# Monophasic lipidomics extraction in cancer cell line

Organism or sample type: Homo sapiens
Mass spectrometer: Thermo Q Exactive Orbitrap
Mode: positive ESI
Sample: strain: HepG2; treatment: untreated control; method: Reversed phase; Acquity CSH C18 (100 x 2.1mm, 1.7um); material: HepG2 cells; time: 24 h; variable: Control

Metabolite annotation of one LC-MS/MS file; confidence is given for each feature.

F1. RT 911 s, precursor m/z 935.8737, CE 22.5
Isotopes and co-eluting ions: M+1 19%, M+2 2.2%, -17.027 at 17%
	81.0698[10.1] (C6H9+)
	83.0855[8.2] (C6H11+)
	95.0855[8.9] (C7H11+)
	109.1011[7.7] (C8H13+)
	550.4876[8.8]
	551.4927[8.0]
	577.5156[8.4]
	578.5223[29.5]
	579.5259[50.0]
	580.5255[21.1]
	605.5423[21.1]
	606.5520[38.5]
	607.5568[64.0]
	608.5599[40.3] (C38H74NO4+)
	632.5725[19.7]
	633.5738[45.2] (C36H77N2O6+)
	634.5806[77.1] (C40H76NO4+)
	635.5878[100.0]
	636.5909[70.3] (C40H78NO4+)
	660.6007[19.4]
	661.6039[48.7] (C42H79NO4+•)
	662.6074[35.9] (C42H80NO4+)
Result: The ion is C58H115N2O6+. This ion alone may not settle the call. (p = 0.98)

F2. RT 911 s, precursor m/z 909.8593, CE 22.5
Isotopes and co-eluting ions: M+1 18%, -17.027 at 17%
	69.0701[3.4]
	71.0856[5.6] (C5H11+)
	81.0698[9.6] (C6H9+)
	85.1013[4.2] (C6H13+)
	95.0854[11.6] (C7H11+)
	97.1012[4.2] (C7H13+)
	109.1016[3.8]
	578.5197[13.2]
	579.5312[23.2] (C37H71O4+)
	580.5339[29.7]
	581.5421[35.9]
	582.5393[10.4]
	605.5462[10.9] (C34H73N2O6+)
	606.5541[57.2]
	607.5566[100.0]
	608.5625[86.5] (C38H74NO4+)
	609.5739[55.9]
	610.5756[31.4] (C38H76NO4+)
	633.5881[5.8]
	634.5823[21.5]
	635.5883[55.9]
	636.5912[34.3] (C40H78NO4+)
Result: The ion is C56H113N2O6+. This ion alone may not settle the call. (p = 0.98)

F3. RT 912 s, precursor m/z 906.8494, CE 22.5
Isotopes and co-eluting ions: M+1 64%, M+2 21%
	71.0846[4.3] (C5H11+)
	81.0688[4.5]
	83.0844[4.2]
	85.1000[3.5]
	95.0843[6.9]
	97.0999[4.6]
	109.1011[4.8] (C8H13+)
	123.1166[3.5]
	239.2366[4.1] (C16H31O+)
	265.2523[4.7] (C18H33O+)
	267.2679[3.7]
	551.5038[5.4] (C35H67O4+)
	577.5184[27.1] (C37H69O4+)
	579.5341[31.4] (C37H71O4+)
	605.5499[100.0] (C39H73O4+)
	607.5655[61.4] (C39H75O4+)
	633.5809[48.2] (C41H77O4+)
Result: triacylglycerol; TG 54:1; C57H108O6; [M+NH4]+.

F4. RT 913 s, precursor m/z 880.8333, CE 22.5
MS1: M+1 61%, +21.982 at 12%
	71.0856[3.3]
	95.0855[4.1] (C7H11+)
	97.1011[3.1]
	109.1012[3.7]
	239.2365[4.0] (C16H31O+)
	267.2685[3.2]
	551.5037[9.8] (C35H67O4+)
	579.5345[100.0] (C37H71O4+)
	607.5659[51.1] (C39H75O4+)
Result: [M+NH4]+ of TG 52:0, C55H106O6 (rule-based lipid annotation). Only the total of carbons and double bonds is known.

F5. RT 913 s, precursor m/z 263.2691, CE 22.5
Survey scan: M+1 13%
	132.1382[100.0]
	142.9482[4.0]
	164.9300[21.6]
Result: No confident match or formula.

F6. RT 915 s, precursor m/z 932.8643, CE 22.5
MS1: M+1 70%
	71.0859[4.2] (C5H11+)
	81.0699[5.1] (C6H9+)
	83.0854[6.4] (C6H11+)
	95.0855[7.3] (C7H11+)
	97.1014[6.3] (C7H13+)
	109.1015[4.1] (C8H13+)
	111.1172[3.8]
	121.1016[3.3]
	239.2379[3.4]
	265.2517[5.4] (C18H33O+)
	339.2906[3.1]
	549.4881[5.2] (C35H65O4+)
	575.5031[8.9] (C37H67O4+)
	577.5192[21.9] (C37H69O4+)
	579.5337[12.2] (C37H71O4+)
	603.5347[29.5] (C39H71O4+)
	605.5507[42.7] (C39H73O4+)
	607.5623[6.5] (C39H75O4+)
	631.5656[44.9] (C41H75O4+)
	633.5811[100.0] (C41H77O4+)
	659.5972[30.8] (C43H79O4+)
	661.6115[19.5] (C43H81O4+)
Result: triacylglycerol; TG 56:2; C59H110O6; [M+NH4]+. Sum composition; the individual chains are not resolved.

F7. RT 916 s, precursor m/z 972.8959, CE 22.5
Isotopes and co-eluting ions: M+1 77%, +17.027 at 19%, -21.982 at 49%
	88.1121[60.7]
	94.0137[5.7]
	104.0524[5.4]
	161.0828[5.1]
	299.6938[6.2]
	353.3272[6.4]
	571.7048[6.2]
	589.5208[7.2] (C38H69O4+)
	593.6772[6.6]
	603.5334[35.4] (C39H71O4+)
	631.5625[10.6] (C41H75O4+)
	645.5727[9.9]
	673.6130[100.0] (C44H81O4+)
Result: The ion is C62H118NO6+. (p = 0.99)

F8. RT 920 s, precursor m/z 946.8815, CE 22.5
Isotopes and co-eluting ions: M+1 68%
	81.0702[4.9] (C6H9+)
	83.0856[6.5] (C6H11+)
	88.1121[62.5]
	95.0858[4.2] (C7H11+)
	97.1014[4.8] (C7H13+)
	123.1172[4.5] (C9H15+)
	265.2527[6.3] (C18H33O+)
	549.4918[5.3]
	563.5054[11.2] (C36H67O4+)
	575.5025[10.2] (C37H67O4+)
	577.5203[53.3] (C37H69O4+)
	591.5328[12.8] (C38H71O4+)
	603.5360[12.4] (C39H71O4+)
	605.5511[14.2] (C39H73O4+)
	617.5478[5.6] (C40H73O4+)
	619.5637[17.9] (C40H75O4+)
	633.5796[18.7] (C41H77O4+)
	645.5830[18.1] (C42H77O4+)
	647.5981[100.0] (C42H79O4+)
	661.6107[17.6] (C43H81O4+)
	673.6141[43.9] (C44H81O4+)
	675.6237[15.8]
Result: The ion is C60H116NO6+. Likely class: Glycerolipids. (p = 0.99)

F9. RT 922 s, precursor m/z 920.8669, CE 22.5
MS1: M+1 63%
	88.1121[100.0]
	95.0855[14.5] (C7H11+)
	102.1276[8.9]
	109.1014[10.2] (C8H13+)
	268.7381[9.2]
	394.7328[9.9]
	549.4788[9.3]
	563.4978[14.4]
	567.5967[10.1]
	577.5171[65.3] (C37H69O4+)
	591.5359[34.4] (C38H71O4+)
	593.5459[11.2]
	605.5509[12.3] (C39H73O4+)
	607.5638[19.1] (C39H75O4+)
	619.5625[52.2] (C40H75O4+)
	621.5798[95.1] (C40H77O4+)
	635.5947[16.2] (C41H79O4+)
	647.5975[86.9] (C42H79O4+)
	649.6055[37.0]
	698.3994[10.8]
	728.2329[11.7]
	917.5424[10.0]
Result: The ion is C58H114NO6+. (p = 0.98)

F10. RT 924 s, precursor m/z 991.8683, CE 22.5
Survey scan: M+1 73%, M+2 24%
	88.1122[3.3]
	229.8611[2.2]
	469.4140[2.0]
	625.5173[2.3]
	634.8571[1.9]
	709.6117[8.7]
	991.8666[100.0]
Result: Tentative composition C63H116NaO6+.

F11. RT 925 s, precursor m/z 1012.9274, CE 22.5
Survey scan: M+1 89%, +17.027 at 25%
	95.0855[4.6] (C7H11+)
	249.8472[4.1]
	474.9209[4.5]
	603.5352[61.9] (C39H71O4+)
	713.6441[100.0] (C47H85O4+)
	727.9037[4.8]
	740.8687[4.8]
Result: Lipid: TG 62:4 (C65H118O6, [M+NH4]+).

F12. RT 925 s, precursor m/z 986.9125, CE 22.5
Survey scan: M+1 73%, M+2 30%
	81.0701[3.4]
	95.0854[4.6] (C7H11+)
	97.1010[3.2]
	109.1010[3.2]
	265.2526[7.0] (C18H33O+)
	349.3461[3.3]
	575.5027[5.6] (C37H67O4+)
	577.5188[7.5] (C37H69O4+)
	603.5345[50.4] (C39H71O4+)
	631.5660[5.4] (C41H75O4+)
	659.5963[6.5] (C43H79O4+)
	687.6281[100.0] (C45H83O4+)
	713.6427[6.6] (C47H85O4+)
	715.6584[5.6] (C47H87O4+)
Result: triacylglycerol; TG 60:3; C63H116O6; [M+NH4]+. Only the total of carbons and double bonds is known.

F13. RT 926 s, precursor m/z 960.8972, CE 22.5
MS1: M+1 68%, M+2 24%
	69.0700[3.0]
	71.0856[3.5]
	81.0699[6.0] (C6H9+)
	83.0855[5.6] (C6H11+)
	85.1011[3.1]
	95.0855[9.3] (C7H11+)
	97.1011[5.5] (C7H13+)
	109.1011[6.6] (C8H13+)
	123.1167[3.2]
	239.2369[3.8]
	265.2523[6.9] (C18H33O+)
	349.3459[7.7] (C24H45O+)
	549.4866[6.8] (C35H65O4+)
	577.5189[88.0] (C37H69O4+)
	603.5350[6.2] (C39H71O4+)
	605.5493[16.4] (C39H73O4+)
	633.5812[10.4] (C41H77O4+)
	659.5961[11.5] (C43H79O4+)
	661.6124[100.0] (C43H81O4+)
	687.6281[66.2] (C45H83O4+)
	689.6440[6.4] (C45H85O4+)
Result: Lipid: TG 58:2 (C61H114O6, [M+NH4]+). Only the total of carbons and double bonds is known.

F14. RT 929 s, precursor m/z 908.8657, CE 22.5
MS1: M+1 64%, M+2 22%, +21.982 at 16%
	95.0853[9.8] (C7H11+)
	104.9977[8.4]
	278.2621[9.1]
	306.0986[8.7]
	456.4180[9.3] (C31H54NO+)
	523.4753[12.7]
	551.5032[15.0] (C35H67O4+)
	579.5329[16.9] (C37H71O4+)
	607.5660[100.0] (C39H75O4+)
	635.5942[77.8] (C41H79O4+)
	635.9167[9.6]
	663.6270[18.3] (C43H83O4+)
Result: triacylglycerol; TG 54:0; C57H110O6; [M+NH4]+.

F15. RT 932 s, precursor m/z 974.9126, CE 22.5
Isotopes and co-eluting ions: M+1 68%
	70.8837[11.9]
	88.1119[69.2] (C5H14N+)
	194.0256[13.3]
	386.9811[15.0]
	408.7428[18.5]
	473.0913[13.4]
	577.5184[85.3] (C37H69O4+)
	617.5994[14.4]
	675.6274[100.0] (C44H83O4+)
	687.6260[19.3] (C45H83O4+)
	701.6438[53.0] (C46H85O4+)
	739.4001[14.9]
	820.9849[19.3]
Result: Formula only (level 4): ion C62H120NO6+; adduct uncertain.

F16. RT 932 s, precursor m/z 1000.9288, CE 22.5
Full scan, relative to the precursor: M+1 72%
	87.0125[6.9]
	88.1123[9.1] (C5H14N+)
	92.8830[5.7]
	102.0367[5.9]
	590.1073[8.3]
	603.5381[51.9] (C39H71O4+)
	655.9955[7.8]
	701.6413[100.0] (C46H85O4+)
	848.0861[7.2]
	939.2769[7.4]
Result: Lipid: TG 61:3 (C64H118O6, [M+NH4]+).

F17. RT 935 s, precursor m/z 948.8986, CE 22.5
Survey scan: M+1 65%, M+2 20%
	88.1122[65.6]
	95.0857[10.5] (C7H11+)
	189.8863[6.2]
	376.4079[6.5]
	407.8620[6.2]
	494.8228[8.2]
	563.5095[12.2]
	577.5207[51.6] (C37H69O4+)
	588.2885[8.0]
	647.5972[9.7] (C42H79O4+)
	649.6007[100.0]
	651.0112[6.8]
	675.6270[57.1] (C44H83O4+)
	677.6459[10.7] (C44H85O4+)
Result: The ion is C60H118NO6+. (p = 0.92)

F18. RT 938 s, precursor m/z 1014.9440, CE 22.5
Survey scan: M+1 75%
	79.9028[3.8]
	178.0065[3.6]
	265.2508[7.0]
	299.8593[5.1]
	310.0643[4.1]
	399.0938[3.8]
	589.2372[4.8]
	603.5356[49.3] (C39H71O4+)
	631.5645[9.2] (C41H75O4+)
	687.6247[5.3] (C45H83O4+)
	715.6595[100.0] (C47H87O4+)
	808.9146[4.4]
Result: [M+NH4]+ of TG 62:3, C65H120O6 (rule-based lipid annotation). Sum composition; the individual chains are not resolved.

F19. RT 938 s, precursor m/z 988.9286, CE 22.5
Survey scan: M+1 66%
	81.0698[9.9] (C6H9+)
	83.0856[7.9] (C6H11+)
	88.1121[13.8]
	88.9752[6.9]
	95.0858[11.1] (C7H11+)
	102.1279[12.8]
	135.8297[8.1]
	144.9848[6.6]
	265.2519[8.5] (C18H33O+)
	292.3661[7.0]
	388.9409[7.9]
	577.5213[93.4] (C37H69O4+)
	605.5472[50.1] (C39H73O4+)
	661.6177[11.6]
	687.6288[12.3] (C45H83O4+)
	689.6433[100.0] (C45H85O4+)
	715.6584[93.4] (C47H87O4+)
	763.1994[8.6]
	889.6055[10.1]
Result: The ion is C63H122NO6+. (p = 1.00)

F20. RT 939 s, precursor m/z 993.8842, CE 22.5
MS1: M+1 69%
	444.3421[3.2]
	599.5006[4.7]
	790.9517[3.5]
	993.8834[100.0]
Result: Tentative composition C63H118NaO6+.
